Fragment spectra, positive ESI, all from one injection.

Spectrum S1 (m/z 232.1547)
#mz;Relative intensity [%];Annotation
85.029;100;C4H5O2+ loss of C7H17NO2
232.155;54;C11H22NO4+ (precursor)
173.081;21;C8H13O4+ loss of C3H9N
144.102;2;
Interpretation: Ion formula C11H22NO4+; adduct and structure open. RT = 3.1 min

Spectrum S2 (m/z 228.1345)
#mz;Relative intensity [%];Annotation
211.108;100;C10H15N2O3+ loss of NH3
141.102;57;C7H13N2O+ loss of C3H5NO2
169.097;24;C8H13N2O2+ loss of C2H5NO
85.040;8;C3H5N2O+ loss of C7H13NO2
116.071;8;C5H10NO2+ loss of C5H8N2O
113.107;8;C6H13N2+ loss of C4H5NO3
84.045;7;C4H6NO+ loss of C6H12N2O2
117.074;7;
210.096;6;
182.101;5;
85.048;4;
113.035;3;
Interpretation: Ion C10H18N3O3+, likely [M+H]+ of C10H17N3O3; structure open. Class: Carboxylic acids and derivatives. RT = 3.2 min.
Chance of each structure for C10H17N3O3 [M+H]+: Cordycedipeptide A, CCC(C)C1NC(=O)C(CC(N)=O)NC1=O 0.39; CC(C)CC1NC(=O)C(CC(N)=O)NC1=O 0.20; other 0.41

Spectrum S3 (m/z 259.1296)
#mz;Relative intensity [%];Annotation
102.091;100;C5H12NO+ loss of C6H7NO4
182.081;85;C9H12NO3+ loss of C2H7NO2
84.081;40;C5H10N+ loss of C6H9NO5
171.113;32;C8H15N2O2+ loss of C3H4O3
259.132;31;C11H19N2O5+ (precursor)
154.086;27;C8H12NO2+ loss of C3H7NO3
241.118;22;C11H17N2O4+ loss of H2O
199.107;20;C9H15N2O3+ loss of C2H4O2
200.092;19;C9H14NO4+ loss of C2H5NO
217.118;16;C9H17N2O4+ loss of C2H2O
128.071;11;C6H10NO2+ loss of C5H9NO3
88.039;6;C3H6NO2+ loss of C8H13NO3
245.078;6;
112.076;5;C6H10NO+ loss of C5H9NO4
144.102;5;C7H14NO2+ loss of C4H5NO3
213.124;3;
235.216;3;
214.107;3;
132.956;3;
195.018;2;
112.009;2;
82.960;2;
Interpretation: Level 4: C11H18N2O5 | [M+H]+. RT = 3.4 min

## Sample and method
Source: Fusarium culmorum
MS platform: Q-Exactive
Preparation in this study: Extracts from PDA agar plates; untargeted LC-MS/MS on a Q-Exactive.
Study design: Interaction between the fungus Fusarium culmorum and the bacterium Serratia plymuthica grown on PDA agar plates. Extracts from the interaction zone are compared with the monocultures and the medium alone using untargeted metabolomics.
Medium: PDA agar
Treatment: monoculture
Study: Fusarium - Serratia Interaction
Tags: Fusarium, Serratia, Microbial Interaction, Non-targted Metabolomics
